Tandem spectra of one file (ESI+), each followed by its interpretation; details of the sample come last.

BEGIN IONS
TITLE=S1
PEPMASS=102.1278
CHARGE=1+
56.050 1
58.065 12 C3H8N+ (loss of C3H8)
64.986 1
72.081 3 C4H10N+ (loss of C2H6)
74.024 4
74.060 4
74.097 15 C4H12N+ (loss of C2H4)
102.128 100 C6H16N+ (precursor)
END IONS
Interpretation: Ion C6H16N+, likely [M+H]+ of C6H15N; structure open. Likely class: Organonitrogen compounds. Confidence 0.95. Eluted at 1287 s.
Ranked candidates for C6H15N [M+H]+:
Triethylamine, CCN(CC)CC: 0.55
hexylamine, CCCCCCN: 0.04
something else: 0.41

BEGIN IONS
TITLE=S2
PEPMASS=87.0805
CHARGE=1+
53.039 4
55.055 100 C4H7+ (loss of CH4O)
57.070 3
59.049 4 C3H7O+ (loss of C2H4)
69.070 8 C5H9+ (loss of H2O)
87.081 44 C5H11O+ (precursor)
END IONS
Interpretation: Ion C5H11O+, likely [M+H]+ of C5H10O; structure open. Likely class: Organooxygen compounds. Confidence 1.00. Eluted at 1287 s.
Ranked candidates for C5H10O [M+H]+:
Pentanal, CCCCC=O: 0.06
2-Pentanone, CCCC(C)=O: 0.05
Isovaleraldehyde, CC(C)CC=O: 0.05
something else: 0.84

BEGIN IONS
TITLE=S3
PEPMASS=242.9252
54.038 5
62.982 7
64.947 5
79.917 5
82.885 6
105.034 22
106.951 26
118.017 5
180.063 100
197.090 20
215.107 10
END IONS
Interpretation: Unassigned. Eluted at 1293 s.

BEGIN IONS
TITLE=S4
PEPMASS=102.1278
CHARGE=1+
56.050 1
58.065 12 C3H8N+ (loss of C3H8)
72.081 3 C4H10N+ (loss of C2H6)
74.024 4
74.060 4
74.096 17 C4H12N+ (loss of C2H4)
84.044 1
102.128 100 C6H16N+ (precursor)
END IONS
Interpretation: Ion C6H16N+, likely [M+H]+ of C6H15N; structure open. Likely class: Organonitrogen compounds. Confidence 0.96. Eluted at 1297 s.
Ranked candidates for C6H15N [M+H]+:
Triethylamine, CCN(CC)CC: 0.55
hexylamine, CCCCCCN: 0.04
something else: 0.41

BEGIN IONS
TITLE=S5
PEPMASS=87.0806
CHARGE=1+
53.039 4 C4H5+ (loss of CH6O)
55.055 100 C4H7+ (loss of CH4O)
57.070 3
59.049 5 C3H7O+ (loss of C2H4)
69.070 7 C5H9+ (loss of H2O)
87.081 43 C5H11O+ (precursor)
END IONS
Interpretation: Ion C5H11O+, likely [M+H]+ of C5H10O; structure open. Confidence 1.00. Eluted at 1298 s.
Ranked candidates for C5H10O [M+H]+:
Pentanal, CCCCC=O: 0.06
2-Pentanone, CCCC(C)=O: 0.05
Isovaleraldehyde, CC(C)CC=O: 0.05
something else: 0.84

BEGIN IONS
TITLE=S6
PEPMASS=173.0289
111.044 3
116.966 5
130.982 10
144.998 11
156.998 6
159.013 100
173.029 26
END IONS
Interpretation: Unknown. Eluted at 1305 s.

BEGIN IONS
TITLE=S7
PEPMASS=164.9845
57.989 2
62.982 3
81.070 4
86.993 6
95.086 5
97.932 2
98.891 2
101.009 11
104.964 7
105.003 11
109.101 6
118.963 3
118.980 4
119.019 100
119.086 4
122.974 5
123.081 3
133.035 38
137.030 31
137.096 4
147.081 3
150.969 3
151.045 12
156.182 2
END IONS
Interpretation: No annotation. Eluted at 1306 s.

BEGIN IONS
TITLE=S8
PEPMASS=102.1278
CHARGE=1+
56.050 1
58.065 11 C3H8N+ (loss of C3H8)
72.081 3 C4H10N+ (loss of C2H6)
74.024 4
74.060 4
74.097 18 C4H12N+ (loss of C2H4)
84.045 1
102.128 100 C6H16N+ (precursor)
END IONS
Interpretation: Ion C6H16N+, likely [M+H]+ of C6H15N; structure open. Confidence 0.96. Eluted at 1308 s.
Ranked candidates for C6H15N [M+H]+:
Triethylamine, CCN(CC)CC: 0.55
hexylamine, CCCCCCN: 0.04
something else: 0.41

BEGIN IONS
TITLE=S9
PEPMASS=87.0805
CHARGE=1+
53.039 3
55.055 100 C4H7+ (loss of CH4O)
57.070 2
59.049 4 C3H7O+ (loss of C2H4)
69.070 6 C5H9+ (loss of H2O)
87.081 50 C5H11O+ (precursor)
END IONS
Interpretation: Ion C5H11O+, likely [M+H]+ of C5H10O; structure open. Likely class: Organooxygen compounds. Confidence 1.00. Eluted at 1309 s.
Ranked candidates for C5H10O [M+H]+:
Pentanal, CCCCC=O: 0.06
2-Pentanone, CCCC(C)=O: 0.05
Isovaleraldehyde, CC(C)CC=O: 0.05
something else: 0.84

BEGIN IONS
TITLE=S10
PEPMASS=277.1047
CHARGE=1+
151.993 4
189.088 8 C10H14NaO2+ (loss of C3H4O3)
189.127 4
277.104 100 C13H18NaO5+ (precursor)
END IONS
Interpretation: Ion formula C13H18NaO5+; adduct and structure open. Confidence 0.95. Eluted at 1311 s.

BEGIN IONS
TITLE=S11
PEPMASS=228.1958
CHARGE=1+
57.895 12
60.045 21 C2H6NO+
67.055 22 C5H7+
69.070 21 C5H9+
81.070 45 C6H9+
83.086 59 C6H11+
90.977 63
91.980 32
93.919 13
95.086 100 C7H11+
97.101 30 C7H13+
105.070 15 C8H9+
109.101 67 C8H13+
133.101 17 C10H13+ (loss of C3H13NO2)
175.148 67 C13H19+ (loss of 2 H2O + NH3)
210.186 40 C13H24NO+ (loss of H2O)
228.196 33 C13H26NO2+ (precursor)
END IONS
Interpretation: Ion C13H26NO2+, likely [M+H]+ of C13H25NO2; structure open. Confidence 0.80. Eluted at 1315 s.

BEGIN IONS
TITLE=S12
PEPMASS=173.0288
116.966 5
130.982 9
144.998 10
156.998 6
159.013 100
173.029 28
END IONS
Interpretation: No confident match or formula. Eluted at 1316 s.

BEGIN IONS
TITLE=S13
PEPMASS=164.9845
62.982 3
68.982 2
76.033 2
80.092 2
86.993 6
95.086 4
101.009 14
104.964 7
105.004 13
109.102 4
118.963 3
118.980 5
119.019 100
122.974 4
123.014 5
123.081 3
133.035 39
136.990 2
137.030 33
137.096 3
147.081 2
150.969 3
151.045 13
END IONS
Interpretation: No confident match or formula. Eluted at 1318 s.

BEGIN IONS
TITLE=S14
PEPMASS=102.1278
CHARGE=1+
56.050 1
57.070 1 C4H9+ (loss of C2H7N)
58.065 12 C3H8N+ (loss of C3H8)
72.081 2 C4H10N+ (loss of C2H6)
74.024 4
74.060 3
74.097 18 C4H12N+ (loss of C2H4)
84.044 1
102.128 100 C6H16N+ (precursor)
END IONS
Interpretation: Ion C6H16N+, likely [M+H]+ of C6H15N; structure open. Likely class: Organonitrogen compounds. Confidence 0.96. Eluted at 1319 s.
Ranked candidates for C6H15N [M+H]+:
Triethylamine, CCN(CC)CC: 0.55
hexylamine, CCCCCCN: 0.04
something else: 0.41

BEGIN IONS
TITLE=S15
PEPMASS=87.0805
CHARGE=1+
53.039 4
55.055 100 C4H7+ (loss of CH4O)
59.049 4 C3H7O+ (loss of C2H4)
69.070 5 C5H9+ (loss of H2O)
70.065 2
87.081 47 C5H11O+ (precursor)
END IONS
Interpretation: Ion C5H11O+, likely [M+H]+ of C5H10O; structure open. Confidence 1.00. Eluted at 1320 s.
Ranked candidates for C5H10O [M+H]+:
Pentanal, CCCCC=O: 0.06
2-Pentanone, CCCC(C)=O: 0.05
Isovaleraldehyde, CC(C)CC=O: 0.05
something else: 0.84

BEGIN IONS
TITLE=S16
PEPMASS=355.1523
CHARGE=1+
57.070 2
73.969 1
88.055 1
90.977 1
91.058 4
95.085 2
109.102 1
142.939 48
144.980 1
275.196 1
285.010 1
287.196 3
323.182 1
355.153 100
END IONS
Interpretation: Unassigned. Eluted at 1320 s.

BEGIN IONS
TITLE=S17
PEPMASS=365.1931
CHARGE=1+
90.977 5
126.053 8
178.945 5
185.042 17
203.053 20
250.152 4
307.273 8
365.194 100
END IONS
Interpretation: Unknown. Eluted at 1327 s.

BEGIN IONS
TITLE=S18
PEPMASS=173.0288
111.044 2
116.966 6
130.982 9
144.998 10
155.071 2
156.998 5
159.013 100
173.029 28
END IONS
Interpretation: Unknown. Eluted at 1327 s.

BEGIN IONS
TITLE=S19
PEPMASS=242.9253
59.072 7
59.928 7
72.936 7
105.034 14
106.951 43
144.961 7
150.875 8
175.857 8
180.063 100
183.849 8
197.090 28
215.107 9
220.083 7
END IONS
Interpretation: Unassigned. Eluted at 1327 s.

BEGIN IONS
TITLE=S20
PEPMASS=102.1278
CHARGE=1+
56.050 1
57.070 1
58.065 12 C3H8N+ (loss of C3H8)
72.081 3 C4H10N+ (loss of C2H6)
74.024 3
74.060 4
74.096 16 C4H12N+ (loss of C2H4)
84.081 1
102.128 100 C6H16N+ (precursor)
END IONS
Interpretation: Ion C6H16N+, likely [M+H]+ of C6H15N; structure open. Likely class: Organonitrogen compounds. Confidence 0.95. Eluted at 1330 s.
Ranked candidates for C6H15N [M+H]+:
Triethylamine, CCN(CC)CC: 0.55
hexylamine, CCCCCCN: 0.04
something else: 0.41

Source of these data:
MS platform: Q Exactive HF
Study design: Surface water samples from Luxembourgish rivers were collected roughly every four weeks and concentrated by solid-phase extraction. Extracts were screened for pharmaceuticals and their transformation products by non-target LC-HRMS. The design allows comparison of sampling year and month.
This injection: material: river surface water; extract: solid-phase extraction (HLB disk), acetonitrile/water 10:90; method: LC-HRMS Q Exactive HF, positive mode; setting: river, Luxembourg monitoring
Project: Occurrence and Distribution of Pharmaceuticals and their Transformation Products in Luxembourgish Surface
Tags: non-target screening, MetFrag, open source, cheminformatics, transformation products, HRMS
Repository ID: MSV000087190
